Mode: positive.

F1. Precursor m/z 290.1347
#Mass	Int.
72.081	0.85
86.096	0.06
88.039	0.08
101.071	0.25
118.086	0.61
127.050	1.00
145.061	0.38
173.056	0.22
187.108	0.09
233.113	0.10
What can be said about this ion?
Ion C11H20N3O6+, likely [M+H]+ of C11H19N3O6; structure open. Estimated probability 1.00. tR 1.5 min.
Possible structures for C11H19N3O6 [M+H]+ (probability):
  Gly-Asp-Val, CC(C)C(NC(=O)C(CC(=O)O)NC(=O)CN)C(=O)O, p=0.47
  something else, p=0.53
Peak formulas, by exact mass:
  233.113 = C9H17N2O5+ loss of C2H3NO
  187.108 = C8H15N2O3+
  173.056 = C6H9N2O4+
  145.061 = C5H9N2O3+
  127.050 = C5H7N2O2+
  118.086 = C5H12NO2+
  101.071 = C4H9N2O+
  88.039 = C3H6NO2+
  86.096 = C5H12N+
  72.081 = C4H10N+

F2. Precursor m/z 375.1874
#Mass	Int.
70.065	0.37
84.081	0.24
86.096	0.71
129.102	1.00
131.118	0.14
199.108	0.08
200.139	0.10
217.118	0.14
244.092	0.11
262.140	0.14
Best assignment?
Ion C15H27N4O7+, likely [M+H]+ of C15H26N4O7; structure open. Class: Polypeptides. Estimated probability 0.96. tR 1.5 min.
Peak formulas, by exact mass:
  262.140 = C10H20N3O5+
  244.092 = C9H14N3O5+
  217.118 = C9H17N2O4+
  200.139 = C9H18N3O2+
  199.108 = C9H15N2O3+
  131.118 = C6H15N2O+
  129.102 = C6H13N2O+
  86.096 = C5H12N+
  84.081 = C5H10N+
  70.065 = C4H8N+

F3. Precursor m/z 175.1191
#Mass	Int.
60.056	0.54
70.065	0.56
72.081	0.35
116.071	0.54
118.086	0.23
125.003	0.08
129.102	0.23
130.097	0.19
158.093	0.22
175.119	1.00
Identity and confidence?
[M+H]+ of C6H14N4O2. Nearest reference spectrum Arginine, N=C(N)NCCCC(N)C(=O)O; the fit is partial, so an isomer is as likely. (Organic acids and derivatives > Carboxylic acids and derivatives). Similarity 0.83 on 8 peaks. tR 1.5 min.
Peak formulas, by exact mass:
  175.119 = C6H15N4O2+ (precursor)
  158.093 = C6H12N3O2+ loss of NH3
  130.097 = C5H12N3O+ loss of CH3NO
  116.071 = C5H10NO2+ loss of CH5N3
  72.081 = C4H10N+
  70.065 = C4H8N+

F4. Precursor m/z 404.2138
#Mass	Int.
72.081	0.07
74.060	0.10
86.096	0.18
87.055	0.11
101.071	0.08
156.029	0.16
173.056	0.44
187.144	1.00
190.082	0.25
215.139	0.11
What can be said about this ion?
Ion C16H30N5O7+, likely [M+H]+ of C16H29N5O7; structure open. Class: Polypeptides. Estimated probability 1.00. tR 1.5 min.
Possible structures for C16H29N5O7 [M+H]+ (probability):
  CC(C)CC(NC(=O)C(N)C(C)O)C(=O)NC(CC(N)=O)C(=O)NCC(=O)O (in silico), p=0.08
  CCC(C)C(NC(=O)C(N)C(C)O)C(=O)NC(CC(N)=O)C(=O)NCC(=O)O (in silico), p=0.04
  something else, p=0.88
Peak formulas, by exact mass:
  215.139 = C10H19N2O3+
  190.082 = C6H12N3O4+
  187.144 = C9H19N2O2+
  173.056 = C6H9N2O4+
  156.029 = C6H6NO4+
  101.071 = C4H9N2O+
  87.055 = C3H7N2O+
  86.096 = C5H12N+
  74.060 = C3H8NO+
  72.081 = C4H10N+

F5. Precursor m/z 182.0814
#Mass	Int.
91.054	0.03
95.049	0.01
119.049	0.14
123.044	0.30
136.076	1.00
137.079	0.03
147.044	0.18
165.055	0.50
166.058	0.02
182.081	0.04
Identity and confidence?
[M+H]+, C9H11NO3, NC(Cc1ccc(O)cc1)C(=O)O, Tyrosine [level 2]. (Organic acids and derivatives / Carboxylic acids and derivatives). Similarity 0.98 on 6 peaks. tR 1.5 min.
Peak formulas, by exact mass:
  182.081 = C9H12NO3+ (precursor)
  165.055 = C9H9O3+ loss of NH3
  147.044 = C9H7O2+ loss of H2O + NH3
  136.076 = C8H10NO+ loss of CH2O2
  123.044 = C7H7O2+ loss of C2H5NO
  119.049 = C8H7O+ loss of CH5NO2
  95.049 = C6H7O+ loss of C3H5NO2
  91.054 = C7H7+ loss of C2H5NO3

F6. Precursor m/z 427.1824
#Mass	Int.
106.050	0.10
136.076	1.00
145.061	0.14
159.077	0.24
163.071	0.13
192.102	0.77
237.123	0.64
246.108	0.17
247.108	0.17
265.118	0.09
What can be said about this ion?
Ion C18H27N4O8+, likely [M+H]+ of C18H26N4O8; structure open. Class: Polypeptides. Estimated probability 1.00. tR 1.5 min.
Possible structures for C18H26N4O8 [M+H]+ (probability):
  CC(O)C(NC(=O)C(N)Cc1ccc(O)cc1)C(=O)NCC(=O)NC(CO)C(=O)O (in silico), p=0.21
  something else, p=0.79
Peak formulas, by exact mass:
  265.118 = C13H17N2O4+
  247.108 = C13H15N2O3+
  246.108 = C9H16N3O5+
  237.123 = C12H17N2O3+
  192.102 = C11H14NO2+
  163.071 = C5H11N2O4+
  159.077 = C6H11N2O3+
  145.061 = C5H9N2O3+
  136.076 = C8H10NO+
  106.050 = C3H8NO3+

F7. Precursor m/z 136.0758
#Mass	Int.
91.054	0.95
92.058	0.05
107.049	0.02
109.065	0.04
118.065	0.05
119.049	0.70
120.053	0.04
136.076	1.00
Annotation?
Composition C8H10NO+; not identified further. May be an in-source fragment. Estimated probability 1.00. tR 1.5 min.
Peak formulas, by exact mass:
  136.076 = C8H10NO+ (precursor)
  119.049 = C8H7O+ loss of NH3
  118.065 = C8H8N+ loss of H2O
  91.054 = C7H7+ loss of CH3NO

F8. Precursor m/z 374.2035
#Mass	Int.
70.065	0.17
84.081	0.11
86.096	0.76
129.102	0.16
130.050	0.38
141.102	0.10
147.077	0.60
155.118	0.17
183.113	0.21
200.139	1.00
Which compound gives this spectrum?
Ion C15H28N5O6+, likely [M+H]+ of C15H27N5O6; structure open. Class: Polypeptides. Estimated probability 1.00. tR 1.6 min.
Possible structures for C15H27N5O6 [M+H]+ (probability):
  Asn-Leu-Gln, CC(C)CC(NC(=O)C(N)CC(N)=O)C(=O)NC(CCC(N)=O)C(=O)O, p=0.05
  Asn-Ile-Gln, CCC(C)C(NC(=O)C(N)CC(N)=O)C(=O)NC(CCC(N)=O)C(=O)O, p=0.05
  something else, p=0.90
Peak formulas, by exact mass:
  200.139 = C9H18N3O2+
  183.113 = C9H15N2O2+
  155.118 = C8H15N2O+
  147.077 = C5H11N2O3+
  141.102 = C7H13N2O+
  130.050 = C5H8NO3+
  129.102 = C6H13N2O+
  86.096 = C5H12N+
  84.081 = C5H10N+
  70.065 = C4H8N+

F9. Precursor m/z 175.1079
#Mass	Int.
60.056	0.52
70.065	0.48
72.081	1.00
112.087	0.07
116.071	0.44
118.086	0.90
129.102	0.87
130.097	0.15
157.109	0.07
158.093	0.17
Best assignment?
C7H14N2O3, [M+H]+: Gly-Val or an isomer (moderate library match). CC(C)C(N=C(O)CN)C(=O)O. (Carboxylic acids and derivatives). tR 1.6 min.
Peak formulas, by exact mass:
  129.102 = C6H13N2O+ loss of CH2O2
  118.086 = C5H12NO2+ loss of C2H3NO
  116.071 = C5H10NO2+ loss of C2H5NO
  72.081 = C4H10N+
  70.065 = C4H8N+

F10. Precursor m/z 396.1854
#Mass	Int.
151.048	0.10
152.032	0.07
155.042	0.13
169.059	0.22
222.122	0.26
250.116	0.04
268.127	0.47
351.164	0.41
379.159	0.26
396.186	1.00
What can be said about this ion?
Ion C15H27N5NaO6+, likely [M+Na]+ of C15H27N5O6; structure open. Class: Polypeptides. Estimated probability 0.97. tR 1.6 min.
Peak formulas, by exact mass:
  396.186 = C15H27N5NaO6+ (precursor)
  379.159 = C15H24N4NaO6+ loss of NH3
  351.164 = C14H24N4NaO5+ loss of CH3NO
  268.127 = C10H19N3NaO4+
  222.122 = C9H17N3NaO2+
  169.059 = C5H10N2NaO3+
  155.042 = C4H8N2NaO3+
  152.032 = C5H7NNaO3+
  151.048 = C5H8N2NaO2+

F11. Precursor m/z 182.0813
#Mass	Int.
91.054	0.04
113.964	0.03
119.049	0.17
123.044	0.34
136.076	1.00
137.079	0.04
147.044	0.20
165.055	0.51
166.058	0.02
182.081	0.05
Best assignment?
C9H11NO3, seen as [M+H]+. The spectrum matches Tyrosine, NC(Cc1ccc(O)cc1)C(=O)O (MSI level 2). Compound class: Organic acids and derivatives / Carboxylic acids and derivatives. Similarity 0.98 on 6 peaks. tR 1.6 min.
Peak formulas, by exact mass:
  182.081 = C9H12NO3+ (precursor)
  165.055 = C9H9O3+ loss of NH3
  147.044 = C9H7O2+ loss of H2O + NH3
  136.076 = C8H10NO+ loss of CH2O2
  123.044 = C7H7O2+ loss of C2H5NO
  119.049 = C8H7O+ loss of CH5NO2
  91.054 = C7H7+ loss of C2H5NO3

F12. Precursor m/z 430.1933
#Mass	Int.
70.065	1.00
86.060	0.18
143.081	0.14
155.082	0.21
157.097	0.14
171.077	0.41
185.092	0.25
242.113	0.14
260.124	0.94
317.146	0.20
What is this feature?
Ion C17H28N5O8+, likely [M+H]+ of C17H27N5O8; structure open. Class: Polypeptides. Estimated probability 1.00. tR 1.6 min.
Peak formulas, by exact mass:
  317.146 = C12H21N4O6+
  260.124 = C10H18N3O5+
  242.113 = C10H16N3O4+
  185.092 = C8H13N2O3+
  171.077 = C7H11N2O3+
  157.097 = C7H13N2O2+
  155.082 = C7H11N2O2+
  143.081 = C6H11N2O2+
  86.060 = C4H8NO+
  70.065 = C4H8N+

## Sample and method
Study organism: Mammalia
Acquired on: Q Exactive
Study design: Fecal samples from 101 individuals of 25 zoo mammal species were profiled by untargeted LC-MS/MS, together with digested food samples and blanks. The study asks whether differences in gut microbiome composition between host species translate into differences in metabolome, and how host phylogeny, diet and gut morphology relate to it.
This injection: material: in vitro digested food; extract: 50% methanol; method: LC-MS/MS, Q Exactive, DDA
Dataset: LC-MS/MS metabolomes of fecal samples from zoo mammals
